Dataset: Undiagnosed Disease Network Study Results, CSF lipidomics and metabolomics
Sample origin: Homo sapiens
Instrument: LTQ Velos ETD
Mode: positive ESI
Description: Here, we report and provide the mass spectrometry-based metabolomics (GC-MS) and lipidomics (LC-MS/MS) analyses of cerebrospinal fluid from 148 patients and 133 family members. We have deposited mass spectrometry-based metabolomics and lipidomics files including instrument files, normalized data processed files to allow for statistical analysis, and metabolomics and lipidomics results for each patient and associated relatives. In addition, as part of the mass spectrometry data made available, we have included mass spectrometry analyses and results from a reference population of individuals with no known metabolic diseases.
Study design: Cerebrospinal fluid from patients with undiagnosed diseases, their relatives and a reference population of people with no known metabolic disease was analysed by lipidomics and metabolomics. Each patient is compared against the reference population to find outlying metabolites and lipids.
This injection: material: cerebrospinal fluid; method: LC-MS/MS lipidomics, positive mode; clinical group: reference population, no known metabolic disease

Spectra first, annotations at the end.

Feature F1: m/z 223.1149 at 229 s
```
[151.0578,11.4] <C9H11S+>
[163.0579,59.5] <C10H11S+>
[172.1249,24.5] <C13H16+•>
[176.0657,3.3]
[177.0734,34.0] <C11H13S+>
[205.1049,29.5] <C13H17S+>
[223.1153,100.0] <C13H19OS+ precursor>
```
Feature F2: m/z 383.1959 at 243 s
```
[110.0963,5.5] <C7H12N+>
[184.0756,11.2] <C12H10NO+>
[198.0914,7.7] <C13H12NO+>
[253.1335,11.1] <C16H17N2O+>
[264.1382,7.5] <C18H18NO+>
[279.1491,5.4] <C18H19N2O+>
[307.1805,63.6] <C20H23N2O+>
[383.1964,100.0] <C22H27N2O4+ precursor>
```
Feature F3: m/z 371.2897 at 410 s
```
[143.0816,36.9] <C6H11N2O2+>
[144.0654,100.0] <C6H10NO3+>
[161.0920,15.9] <C6H13N2O3+>
[228.2321,9.6] <C14H30NO+>
```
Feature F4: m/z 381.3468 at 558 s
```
[96.0805,10.3] <C6H10N+>
[98.0961,53.9] <C6H12N+>
[112.1119,15.0] <C7H14N+>
[114.0912,35.2] <C6H12NO+>
[138.1277,100.0] <C9H16N+>
[139.1230,5.8] <C8H15N2+>
[153.1386,73.7] <C9H17N2+>
[381.3474,71.2] <C23H45N2O2+ precursor>
```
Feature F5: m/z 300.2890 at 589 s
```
[90.0910,2.9] <C4H12NO+>
[255.2319,57.6] <C16H31O2+>
[300.2894,100.0] <C18H38NO2+ precursor>
```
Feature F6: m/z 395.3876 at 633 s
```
[95.0852,41.9] <C7H11+>
[97.1009,50.7] <C7H13+>
[109.1010,100.0] <C8H13+>
[111.1166,61.3] <C8H15+>
[121.1011,5.5] <C9H13+>
[123.1168,67.9] <C9H15+>
[125.1324,24.4] <C9H17+>
[127.1116,15.3] <C8H15O+>
[135.1169,6.8] <C10H15+>
[137.1324,47.2] <C10H17+>
[139.1480,6.2] <C10H19+>
[149.1324,23.3] <C11H17+>
[151.1480,59.8] <C11H19+>
[163.1481,8.2] <C12H19+>
[165.1637,22.4] <C12H21+>
[177.1639,8.4] <C13H21+>
[179.1794,10.8] <C13H23+>
[191.1793,24.5] <C14H23+>
[193.1950,12.7] <C14H25+>
[233.2264,9.7]
[235.2424,4.8] <C17H31+>
[395.3887,10.8] <C26H51O2+ precursor>
```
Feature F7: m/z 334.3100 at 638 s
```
[95.0852,19.7] <C7H11+>
[109.1011,20.0] <C8H13+>
[121.1011,9.0] <C9H13+>
[123.1168,18.4] <C9H15+>
[135.1169,9.8] <C10H15+>
[137.1325,10.8] <C10H17+>
[149.1326,7.3] <C11H17+>
[151.1481,5.5] <C11H19+>
[163.1481,5.4] <C12H19+>
[198.1852,4.0] <C12H24NO+>
[289.2887,5.6] <C21H37+>
[299.2733,14.3] <C22H35+>
[317.2838,100.0] <C22H37O+>
[334.3102,92.1] <C22H40NO+ precursor>
```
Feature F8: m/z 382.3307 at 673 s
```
[112.0756,18.2] <C6H10NO+>
[154.1227,100.0] <C9H16NO+>
[172.1333,7.0] <C9H18NO2+>
[269.2474,80.6] <C17H33O2+>
[323.2258,52.3]
[341.2363,6.6]
[382.3319,71.5] <C23H44NO3+ precursor>
```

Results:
F1 (223.1149): Ion C13H19OS+, likely [M+H]+ of C13H18OS; structure open. Likely class: Thiophenols.
F2 (383.1959): Ion C22H27N2O4+, likely [M+H]+ of C22H26N2O4; structure open. Likely class: Quinolines and derivatives.
Possible structures for C22H26N2O4 [M+H]+ (probability): 0.30 C=CC1CN2CCC1CC2C(OCC(=O)O)c1ccnc2ccc(OC)cc12; 0.03 C=CC1CN2CCC1CC2C(OC(=O)OC)c1ccnc2ccc(OC)cc12 (in silico); 0.03 C=CC1CN2CCC1CC2C(OC(=O)CO)c1ccnc2ccc(OC)cc12 (in silico); 0.64 something else
F3 (371.2897): Ion C20H39N2O4+, likely [M+H]+ of C20H38N2O4; structure open. Likely class: Carboxylic acids and derivatives.
Possible structures for C20H38N2O4 [M+H]+ (probability): 0.23 CCCCCCCCCCCCCC(=O)NC(CCC(N)=O)C(=O)OC (in silico); 0.77 something else
F4 (381.3468): Best ion formula, uncertain: C23H45N2O2+.
F5 (300.2890): Ion formula C18H38NO2+; adduct and structure open. Likely class: Fatty Acyls.
F6 (395.3876): Ion C26H51O2+, likely [M+H]+ of C26H50O2; structure open.
F7 (334.3100): Ion formula C22H40NO+; adduct and structure open.
F8 (382.3307): Ion formula C23H44NO3+; adduct and structure open.
